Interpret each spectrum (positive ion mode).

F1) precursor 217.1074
(155.070 100) [C8H11O3+ loss of C2H6O2]; (173.081 91) [C8H13O4+ loss of C2H4O]; (217.107 73) [C10H17O5+ (precursor)]; (111.044 60) [C6H7O2+]; (129.055 23) [C6H9O3+ loss of C4H8O2]; (83.049 14) [C5H7O+]; (101.060 14) [C5H9O2+]; (156.074 11); (89.060 11) [C4H9O2+]; (199.097 9) [C10H15O4+ loss of H2O]; (174.084 9); (112.047 5); (127.075 4) [C7H11O2+ loss of C3H6O3]; (85.065 3); (171.081 2); (91.054 2); (89.023 2); (83.086 2)
-> Composition C10H17O5+; not identified further. It comes off at 2.3 min.

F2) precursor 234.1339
(217.107 100) [C10H17O5+ loss of NH3]; (173.081 49) [C8H13O4+ loss of C2H7NO]; (155.070 33) [C8H11O3+ loss of C2H9NO2]; (166.050 24); (111.044 19) [C6H7O2+]; (218.111 14); (129.055 8) [C6H9O3+]; (199.096 7) [C10H15O4+ loss of H2O + NH3]; (174.084 5); (194.045 5); (101.061 4) [C5H9O2+]; (83.049 4) [C5H7O+]; (84.960 4); (89.060 3); (179.107 3); (156.076 3); (217.078 3); (210.954 3)
-> Composition C10H20NO5+; not identified further. It comes off at 2.3 min.

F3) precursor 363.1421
(363.142 100) [C17H24NaO7+ (precursor)]; (203.052 22) [C6H12NaO6+]; (204.056 2); (185.042 2) [C6H10NaO5+]; (244.094 1); (86.096 1); (147.044 1); (171.149 1); (149.024 1); (201.037 1)
-> Ion C17H24NaO7+, likely [M+Na]+ of C17H24O7; structure open. It comes off at 2.3 min.

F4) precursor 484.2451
(234.113 100) [C13H16NO3+]; (322.212 73) [C17H28N3O3+]; (177.055 73) [C10H9O3+]; (484.244 44) [C26H34N3O6+ (precursor)]; (163.039 33) [C9H7O3+]; (305.185 22) [C17H25N2O3+]; (308.196 18) [C16H26N3O3+]; (323.216 18); (145.028 16) [C9H5O2+]; (235.116 16); (251.139 13) [C13H19N2O3+]; (220.097 11) [C12H14NO3+]; (178.058 10); (183.149 6) [C10H19N2O+]; (291.169 6) [C16H23N2O3+]; (304.201 5) [C17H26N3O2+]; (306.188 5); (233.128 5) [C13H17N2O2+]
-> Composition C26H34N3O6+; not identified further. It comes off at 2.4 min.

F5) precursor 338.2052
(338.205 100) [C15H29N3NaO4+ (precursor)]; (177.055 23) [C10H9O3+]; (145.028 5) [C9H5O2+]; (86.097 2) [C5H12N+]; (178.060 2); (161.060 2) [C10H9O2+]; (147.044 2) [C9H7O2+]; (85.029 2) [C4H5O2+]; (281.085 2); (120.082 1); (177.009 1); (321.100 1); (81.035 1) [C5H5O+]; (109.029 1); (98.976 1); (127.040 1); (132.103 1); (158.998 1)
-> Ion C15H29N3NaO4+, likely [M+Na]+ of C15H29N3O4; structure open. Another ion of the same compound would help confirm this. It comes off at 2.4 min.

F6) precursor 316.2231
(143.118 100) [C7H15N2O+]; (86.097 95) [C5H12N+]; (146.118 73) [C7H16NO2+]; (157.134 30) [C8H17N2O+]; (171.113 29) [C8H15N2O2+]; (188.070 20); (132.102 18) [C6H14NO2+]; (205.097 16); (146.060 13) [C9H8NO+]; (109.029 10) [C6H5O2+]; (144.122 9); (162.055 8) [C9H8NO2+]; (185.128 8) [C9H17N2O2+]; (147.121 5); (87.100 4); (172.116 4); (177.057 4); (120.082 4)
-> Ion C15H30N3O4+, likely [M+H]+ of C15H29N3O4; structure open. It comes off at 2.4 min.

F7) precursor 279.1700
(180.102 100) [C10H14NO2+ loss of C5H9NO]; (120.081 70) [C8H10N+]; (181.105 13); (121.084 7); (279.170 5) [C15H23N2O3+ (precursor)]; (163.075 4); (121.065 2); (219.149 2)
-> Ion C15H23N2O3+, likely [M+H]+ of C15H22N2O3; structure open. It comes off at 2.4 min.
Possible structures for C15H22N2O3 [M+H]+ (probability): COC(=O)C(Cc1ccccc1)NC(=O)C(N)C(C)C (19%) | something else (81%)

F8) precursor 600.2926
(204.102 100) [C12H14NO2+]; (147.044 92) [C9H7O2+]; (273.159 28) [C16H21N2O2+]; (198.112 25) [C10H16NO3+]; (150.091 23) [C9H12NO+]; (180.102 21) [C10H14NO2+]; (438.239 20) [C25H32N3O4+]; (546.260 18) [C31H36N3O6+ loss of 3 H2O]; (292.202 15) [C16H26N3O2+]; (205.105 15); (418.234 14) [C22H32N3O5+]; (400.222 14) [C22H30N3O4+]; (516.249 14) [C30H34N3O5+ loss of CH8O4]; (275.175 13) [C16H23N2O2+]; (382.213 12) [C22H28N3O3+]; (148.048 9); (547.263 9); (600.293 8) [C31H42N3O9+ (precursor)]
-> Ion C31H42N3O9+, likely [M+H]+ of C31H41N3O9; structure open. It comes off at 2.4 min.
Possible structures for C31H41N3O9 [M+H]+ (probability): O=C(C=Cc1ccc(O)cc1)NCCCN(CCCCNCC(=O)C(O)C(O)C(O)CO)C(=O)C=Cc1ccc(O)cc1 (in silico) (14%) | something else (86%)

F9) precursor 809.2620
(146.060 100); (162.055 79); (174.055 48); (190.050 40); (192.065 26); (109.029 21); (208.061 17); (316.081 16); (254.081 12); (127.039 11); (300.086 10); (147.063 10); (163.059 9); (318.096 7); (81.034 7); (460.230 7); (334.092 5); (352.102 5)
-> Unassigned. It comes off at 2.5 min.

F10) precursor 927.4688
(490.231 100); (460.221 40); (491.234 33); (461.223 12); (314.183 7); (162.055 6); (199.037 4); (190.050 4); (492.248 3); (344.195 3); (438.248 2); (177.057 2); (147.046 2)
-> No annotation. It comes off at 2.5 min.

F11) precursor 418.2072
(221.117 100) [C13H17O3+]; (167.070 41) [C9H11O3+]; (123.080 32) [C8H11O+]; (175.112 23) [C12H15O+]; (222.121 18); (151.075 15) [C9H11O2+]; (203.109 15); (135.117 14) [C10H15+]; (165.055 14) [C9H9O3+]; (147.044 12) [C9H7O2+]; (85.029 12) [C4H5O2+]; (86.097 11); (93.071 10) [C7H9+]; (107.087 10) [C8H11+]; (137.061 9); (193.125 9); (121.066 8); (179.109 8)
-> Ion C19H32NO9+, likely [M+NH4]+ of C19H28O9; structure open. It comes off at 2.5 min.

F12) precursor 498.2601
(177.055 100) [C10H9O3+]; (234.113 67) [C13H16NO3+]; (322.212 65) [C17H28N3O3+]; (498.260 40) [C27H36N3O6+ (precursor)]; (145.029 27) [C9H5O2+]; (305.185 17) [C17H25N2O3+]; (323.216 13); (178.058 12); (235.116 12); (251.139 8); (207.065 7); (233.129 6); (304.202 6); (204.102 5); (147.044 4); (146.060 4); (306.190 4); (117.033 3)
-> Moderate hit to Di-feruloyl-spermidine, COc1cc(C=CC(=O)NCCCCNCCCNC(=O)C=Cc2ccc(O)c(OC)c2)ccc1O; C27H35N3O6 as [M+H]+. The formula is firmer than the structure. It comes off at 2.5 min.

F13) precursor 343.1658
(120.081 100) [C8H10N+]; (196.097 55) [C10H14NO3+]; (179.070 30) [C10H11O3+]; (136.076 27) [C8H10NO+]; (121.084 11); (137.060 8) [C8H9O2+]; (197.100 6); (147.044 6) [C9H7O2+]; (343.167 6) [C19H23N2O4+ (precursor)]; (283.149 3); (119.049 3); (180.076 3); (181.052 2); (103.055 2); (202.110 2); (86.097 2); (137.081 2); (123.119 2)
-> Ion C19H23N2O4+, likely [M+H]+ of C19H22N2O4; structure open. Class: Carboxylic acids and derivatives. It comes off at 2.5 min.
Possible structures for C19H22N2O4 [M+H]+ (probability): COC(=O)C(Cc1ccc(O)cc1)NC(=O)C(N)Cc1ccccc1 (in silico) (19%) | something else (81%)

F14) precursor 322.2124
(234.113 100) [C13H16NO3+ loss of C4H12N2]; (177.055 69) [C10H9O3+]; (322.212 48) [C17H28N3O3+ (precursor)]; (305.186 29) [C17H25N2O3+ loss of NH3]; (235.116 16); (251.139 12) [C13H19N2O3+ loss of C4H9N]; (145.029 11) [C9H5O2+]; (178.058 8); (306.188 6); (129.139 5) [C7H17N2+]; (112.112 3); (252.142 2)
-> Composition C17H28N3O3+; not identified further. Class: Phenols. It comes off at 2.6 min.

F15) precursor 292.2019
(204.102 100) [C12H14NO2+ loss of C4H12N2]; (292.202 92) [C16H26N3O2+ (precursor)]; (147.044 89) [C9H7O2+]; (275.175 36) [C16H23N2O2+ loss of NH3]; (205.106 17); (218.118 14) [C13H16NO2+ loss of C3H10N2]; (221.129 10) [C12H17N2O2+ loss of C4H9N]; (276.178 9); (148.048 8); (120.081 8) [C8H10N+]; (112.112 7) [C7H14N+]; (129.139 7) [C7H17N2+]; (146.166 6) [C7H20N3+]; (84.081 4) [C5H10N+]; (85.028 3); (86.096 3); (119.049 3); (155.118 3)
-> Composition C16H26N3O2+; not identified further. It comes off at 2.6 min.

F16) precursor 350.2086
(162.055 100) [C9H8NO2+]; (120.081 20) [C8H10N+]; (180.102 19) [C10H14NO2+]; (190.050 19) [C10H8NO3+]; (143.118 12) [C7H15N2O+]; (310.088 11); (208.060 10) [C10H10NO4+]; (97.029 6) [C5H5O2+]; (167.073 4); (85.029 4); (171.116 3); (127.041 3); (193.047 3); (86.097 3); (109.030 3); (121.085 3); (181.109 3); (81.034 3)
-> Ion C18H28N3O4+, likely [M+H]+ of C18H27N3O4; structure open. It comes off at 2.6 min.
Possible structures for C18H27N3O4 [M+H]+ (probability): COC(=O)C(Cc1ccccc1)NC(=O)C(NC(=O)C(C)N)C(C)C (in silico) (14%) | something else (86%)

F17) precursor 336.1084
(146.060 100) [C9H8NO+]; (174.055 24) [C10H8NO2+]; (192.066 13) [C10H10NO3+]; (147.064 11); (97.029 4); (127.039 3); (246.080 3); (109.029 3); (175.061 3); (85.029 3); (147.046 2)
-> Composition C16H18NO7+; not identified further. It comes off at 2.7 min.
Possible structures for C16H19NO8 [M+H-H2O]+ (probability): 2-oxindole-3-acetyl-glucose, O=C(CC1C(=O)Nc2ccccc21)OC1OC(CO)C(O)C(O)C1O (8%) | O=C(CC1C(=O)Nc2ccccc21)OCC1OC(O)C(O)C(O)C1O (in silico) (5%) | something else (87%)

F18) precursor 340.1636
(340.163 100) [C17H23N3NaO3+ (precursor)]; (177.055 18) [C10H9O3+]; (178.058 6); (145.028 6) [C9H5O2+]; (321.097 2); (81.034 2) [C5H5O+]; (322.101 2); (146.034 2); (109.030 2) [C6H5O2+]; (85.029 1) [C4H5O2+]; (117.035 1); (86.097 1) [C5H12N+]
-> Ion C17H23N3NaO3+, likely [M+Na]+ of C17H23N3O3; structure open. Class: Carboxylic acids and derivatives. Another ion of the same compound would help confirm this. It comes off at 2.7 min.

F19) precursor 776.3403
(147.044 100) [C9H7O2+]; (204.102 47) [C12H14NO2+]; (177.055 42) [C10H9O3+]; (776.339 25) [C41H50N3O12+ (precursor)]; (292.201 12) [C16H26N3O2+]; (148.047 10); (203.118 9) [C12H15N2O+]; (274.191 8) [C16H24N3O+]; (119.049 7) [C8H7O+]; (145.029 7) [C9H5O2+]; (438.239 7) [C25H32N3O4+]; (205.105 6); (630.303 5); (218.118 5) [C13H16NO2+]; (178.058 5); (275.173 4); (162.055 4); (146.060 3)
-> Ion C41H50N3O12+, likely [M+H]+ of C41H49N3O12; structure open. It comes off at 2.7 min.

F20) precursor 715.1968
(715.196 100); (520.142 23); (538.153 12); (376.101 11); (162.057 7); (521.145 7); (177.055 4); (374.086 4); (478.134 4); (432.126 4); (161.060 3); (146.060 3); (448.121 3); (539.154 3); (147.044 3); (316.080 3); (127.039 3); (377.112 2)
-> Unknown. It comes off at 2.7 min.

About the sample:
Organism: Zea mays
MS platform: Q-Exactive
Preparation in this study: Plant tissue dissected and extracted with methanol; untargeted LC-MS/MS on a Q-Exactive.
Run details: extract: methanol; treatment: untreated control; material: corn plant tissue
Project: Corn-Bacillus Interaction V
